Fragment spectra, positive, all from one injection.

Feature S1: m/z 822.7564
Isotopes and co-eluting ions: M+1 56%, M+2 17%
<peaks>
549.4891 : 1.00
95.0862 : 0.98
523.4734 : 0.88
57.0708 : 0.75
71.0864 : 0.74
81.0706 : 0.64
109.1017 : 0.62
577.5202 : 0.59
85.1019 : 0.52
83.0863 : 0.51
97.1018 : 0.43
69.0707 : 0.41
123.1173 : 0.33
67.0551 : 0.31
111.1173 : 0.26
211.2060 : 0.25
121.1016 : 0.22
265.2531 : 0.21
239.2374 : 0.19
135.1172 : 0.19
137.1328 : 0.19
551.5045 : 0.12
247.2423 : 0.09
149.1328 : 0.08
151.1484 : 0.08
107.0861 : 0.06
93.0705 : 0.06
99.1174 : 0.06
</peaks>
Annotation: triacylglycerol; TG 48:1; C51H96O6; [M+NH4]+. Elutes at 1242 s. Collision energy 27.5.
Annotated peaks: m/z 57.0708 C4H9+; m/z 67.0551 C5H7+; m/z 69.0707 C5H9+; m/z 71.0864 C5H11+; m/z 81.0706 C6H9+; m/z 83.0863 C6H11+; m/z 85.1019 C6H13+; m/z 93.0705 C7H9+; m/z 95.0862 C7H11+; m/z 97.1018 C7H13+; m/z 99.1174 C7H15+; m/z 107.0861 C8H11+; m/z 109.1017 C8H13+; m/z 111.1173 C8H15+; m/z 137.1328 C10H17+; m/z 151.1484 C11H19+; m/z 211.2060 C14H27O+; m/z 239.2374 C16H31O+; m/z 247.2423 C18H31+; m/z 265.2531 C18H33O+; m/z 523.4734 C33H63O4+; m/z 549.4891 C35H65O4+; m/z 551.5045 C35H67O4+; m/z 577.5202 C37H69O4+

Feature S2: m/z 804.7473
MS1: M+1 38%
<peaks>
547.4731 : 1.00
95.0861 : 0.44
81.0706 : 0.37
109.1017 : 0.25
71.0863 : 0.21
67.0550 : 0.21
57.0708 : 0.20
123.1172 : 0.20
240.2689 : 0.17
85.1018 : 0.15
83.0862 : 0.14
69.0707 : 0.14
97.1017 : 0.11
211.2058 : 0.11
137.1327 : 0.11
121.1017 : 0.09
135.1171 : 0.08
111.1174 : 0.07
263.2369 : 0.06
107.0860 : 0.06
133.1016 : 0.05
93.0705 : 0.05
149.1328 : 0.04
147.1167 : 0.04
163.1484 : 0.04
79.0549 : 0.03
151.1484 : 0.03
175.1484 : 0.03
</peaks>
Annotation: Best ion formula, uncertain: C51H98NO5+. Elutes at 1252 s. Collision energy 27.5.
Annotated peaks: m/z 57.0708 C4H9+; m/z 67.0550 C5H7+; m/z 69.0707 C5H9+; m/z 71.0863 C5H11+; m/z 81.0706 C6H9+; m/z 83.0862 C6H11+; m/z 85.1018 C6H13+; m/z 93.0705 C7H9+; m/z 95.0861 C7H11+; m/z 97.1017 C7H13+; m/z 107.0860 C8H11+; m/z 109.1017 C8H13+; m/z 111.1174 C8H15+; m/z 133.1016 C10H13+; m/z 137.1327 C10H17+; m/z 147.1167 C11H15+; m/z 211.2058 C14H27O+; m/z 240.2689 C16H34N+; m/z 547.4731 C35H63O4+

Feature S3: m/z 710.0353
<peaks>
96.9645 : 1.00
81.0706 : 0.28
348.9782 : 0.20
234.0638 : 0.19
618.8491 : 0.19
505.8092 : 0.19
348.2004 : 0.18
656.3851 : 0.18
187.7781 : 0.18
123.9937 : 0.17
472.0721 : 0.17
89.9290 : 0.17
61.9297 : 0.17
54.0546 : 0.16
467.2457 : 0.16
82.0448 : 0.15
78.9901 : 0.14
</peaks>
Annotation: Unassigned. Elutes at 1247 s. Collision energy 27.5.

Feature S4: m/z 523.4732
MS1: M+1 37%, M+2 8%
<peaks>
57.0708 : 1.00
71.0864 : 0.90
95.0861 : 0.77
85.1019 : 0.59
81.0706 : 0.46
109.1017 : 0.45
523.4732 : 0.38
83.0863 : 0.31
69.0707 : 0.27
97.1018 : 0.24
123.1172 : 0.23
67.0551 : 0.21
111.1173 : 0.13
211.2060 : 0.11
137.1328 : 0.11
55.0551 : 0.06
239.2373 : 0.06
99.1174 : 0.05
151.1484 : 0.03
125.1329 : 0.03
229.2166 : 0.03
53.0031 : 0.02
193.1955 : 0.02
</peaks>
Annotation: C33H63O4+; most likely C33H64O5 as [M+H-H2O]+. No structure assigned. Confidence 0.94. Elutes at 1256 s. Collision energy 27.5.
Annotated peaks: m/z 55.0551 C4H7+; m/z 57.0708 C4H9+; m/z 67.0551 C5H7+; m/z 69.0707 C5H9+; m/z 71.0864 C5H11+; m/z 81.0706 C6H9+; m/z 83.0863 C6H11+; m/z 85.1019 C6H13+; m/z 95.0861 C7H11+; m/z 97.1018 C7H13+; m/z 99.1174 C7H15+; m/z 109.1017 C8H13+; m/z 111.1173 C8H15+; m/z 137.1328 C10H17+; m/z 211.2060 C14H27O+; m/z 239.2373 C16H31O+; m/z 523.4732 C33H63O4+ precursor

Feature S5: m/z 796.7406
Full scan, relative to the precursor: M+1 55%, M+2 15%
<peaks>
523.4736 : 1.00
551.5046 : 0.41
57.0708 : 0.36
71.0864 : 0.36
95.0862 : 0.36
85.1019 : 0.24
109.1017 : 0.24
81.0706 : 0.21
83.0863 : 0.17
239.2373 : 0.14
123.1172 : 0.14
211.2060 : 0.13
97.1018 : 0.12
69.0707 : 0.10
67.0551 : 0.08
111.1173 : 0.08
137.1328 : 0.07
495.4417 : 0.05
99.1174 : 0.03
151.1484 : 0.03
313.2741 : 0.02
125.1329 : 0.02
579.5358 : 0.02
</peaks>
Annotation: [M+NH4]+ of TG 46:0, C49H94O6 (rule-based lipid annotation). Elutes at 1253 s. Collision energy 27.5.
Annotated peaks: m/z 57.0708 C4H9+; m/z 67.0551 C5H7+; m/z 69.0707 C5H9+; m/z 71.0864 C5H11+; m/z 81.0706 C6H9+; m/z 83.0863 C6H11+; m/z 85.1019 C6H13+; m/z 95.0862 C7H11+; m/z 97.1018 C7H13+; m/z 109.1017 C8H13+; m/z 111.1173 C8H15+; m/z 137.1328 C10H17+; m/z 211.2060 C14H27O+; m/z 239.2373 C16H31O+; m/z 495.4417 C31H59O4+; m/z 523.4736 C33H63O4+; m/z 551.5046 C35H67O4+

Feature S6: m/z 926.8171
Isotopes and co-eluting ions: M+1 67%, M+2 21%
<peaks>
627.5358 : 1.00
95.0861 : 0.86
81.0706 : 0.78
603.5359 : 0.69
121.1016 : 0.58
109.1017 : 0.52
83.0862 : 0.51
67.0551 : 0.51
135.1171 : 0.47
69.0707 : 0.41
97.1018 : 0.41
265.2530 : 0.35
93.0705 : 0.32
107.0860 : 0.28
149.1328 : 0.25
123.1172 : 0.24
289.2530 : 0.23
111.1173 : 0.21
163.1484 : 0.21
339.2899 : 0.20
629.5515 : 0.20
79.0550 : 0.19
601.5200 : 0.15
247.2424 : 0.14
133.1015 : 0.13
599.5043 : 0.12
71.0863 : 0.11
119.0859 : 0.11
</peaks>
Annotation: [M+NH4]+ of TG 56:5, C59H104O6 (rule-based lipid annotation). Only the total of carbons and double bonds is known. Elutes at 1242 s. Collision energy 27.5.
Annotated peaks: m/z 67.0551 C5H7+; m/z 69.0707 C5H9+; m/z 71.0863 C5H11+; m/z 79.0550 C6H7+; m/z 81.0706 C6H9+; m/z 83.0862 C6H11+; m/z 93.0705 C7H9+; m/z 95.0861 C7H11+; m/z 97.1018 C7H13+; m/z 107.0860 C8H11+; m/z 109.1017 C8H13+; m/z 111.1173 C8H15+; m/z 119.0859 C9H11+; m/z 133.1015 C10H13+; m/z 163.1484 C12H19+; m/z 247.2424 C18H31+; m/z 265.2530 C18H33O+; m/z 289.2530 C20H33O+; m/z 339.2899 C21H39O3+; m/z 599.5043 C39H67O4+; m/z 601.5200 C39H69O4+; m/z 603.5359 C39H71O4+; m/z 627.5358 C41H71O4+; m/z 629.5515 C41H73O4+

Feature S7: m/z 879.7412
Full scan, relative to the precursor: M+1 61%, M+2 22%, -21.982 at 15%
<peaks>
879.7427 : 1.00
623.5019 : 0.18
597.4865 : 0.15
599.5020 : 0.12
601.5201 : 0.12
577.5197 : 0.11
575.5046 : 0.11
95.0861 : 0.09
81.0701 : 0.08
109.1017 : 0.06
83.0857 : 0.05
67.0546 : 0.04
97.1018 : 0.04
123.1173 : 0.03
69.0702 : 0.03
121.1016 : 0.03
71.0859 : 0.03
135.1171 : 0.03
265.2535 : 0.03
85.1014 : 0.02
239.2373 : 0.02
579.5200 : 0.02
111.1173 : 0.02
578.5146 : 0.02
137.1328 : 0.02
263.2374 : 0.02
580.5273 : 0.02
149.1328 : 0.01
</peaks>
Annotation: C55H100NaO6+; most likely C55H100O6 as [M+Na]+. No structure assigned. Likely class: Glycerolipids. Confidence 0.97. Elutes at 1245 s. Collision energy 27.5.
Annotated peaks: m/z 67.0546 C5H7+; m/z 69.0702 C5H9+; m/z 71.0859 C5H11+; m/z 81.0701 C6H9+; m/z 83.0857 C6H11+; m/z 85.1014 C6H13+; m/z 95.0861 C7H11+; m/z 97.1018 C7H13+; m/z 109.1017 C8H13+; m/z 111.1173 C8H15+; m/z 137.1328 C10H17+; m/z 239.2373 C16H31O+; m/z 263.2374 C18H31O+; m/z 265.2535 C18H33O+; m/z 597.4865 C37H66NaO4+; m/z 599.5020 C37H68NaO4+; m/z 623.5019 C39H68NaO4+; m/z 879.7427 C55H100NaO6+ precursor

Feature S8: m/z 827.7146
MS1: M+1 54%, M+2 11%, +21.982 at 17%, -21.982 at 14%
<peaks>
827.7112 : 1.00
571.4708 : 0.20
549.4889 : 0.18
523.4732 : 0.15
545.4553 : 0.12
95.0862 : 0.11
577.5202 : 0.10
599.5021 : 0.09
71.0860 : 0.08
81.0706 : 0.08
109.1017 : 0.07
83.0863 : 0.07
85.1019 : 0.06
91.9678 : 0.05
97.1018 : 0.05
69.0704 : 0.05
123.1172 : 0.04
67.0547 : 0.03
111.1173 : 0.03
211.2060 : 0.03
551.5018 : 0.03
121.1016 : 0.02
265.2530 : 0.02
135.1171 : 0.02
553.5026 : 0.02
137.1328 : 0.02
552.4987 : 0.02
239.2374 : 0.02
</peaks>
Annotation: C51H96NaO6+; most likely C51H96O6 as [M+Na]+. No structure assigned. Likely class: Glycerolipids. Confidence 0.93. Elutes at 1243 s. Collision energy 27.5.
Annotated peaks: m/z 67.0547 C5H7+; m/z 69.0704 C5H9+; m/z 71.0860 C5H11+; m/z 81.0706 C6H9+; m/z 83.0863 C6H11+; m/z 85.1019 C6H13+; m/z 95.0862 C7H11+; m/z 97.1018 C7H13+; m/z 109.1017 C8H13+; m/z 111.1173 C8H15+; m/z 137.1328 C10H17+; m/z 211.2060 C14H27O+; m/z 239.2374 C16H31O+; m/z 265.2530 C18H33O+; m/z 545.4553 C33H62NaO4+; m/z 551.5018 C33H68NaO4+; m/z 571.4708 C35H64NaO4+; m/z 599.5021 C37H68NaO4+; m/z 827.7112 C51H96NaO6+ precursor

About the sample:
Species: Homo sapiens
Mass spectrometer: Thermo Q Exactive Orbitrap
Study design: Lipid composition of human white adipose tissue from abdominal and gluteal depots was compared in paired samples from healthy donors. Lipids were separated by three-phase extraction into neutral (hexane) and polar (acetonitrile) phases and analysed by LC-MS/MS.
Material: adipose tissue
Clinical group: healthy
Extract: hexane phase (neutral lipids)
Sample: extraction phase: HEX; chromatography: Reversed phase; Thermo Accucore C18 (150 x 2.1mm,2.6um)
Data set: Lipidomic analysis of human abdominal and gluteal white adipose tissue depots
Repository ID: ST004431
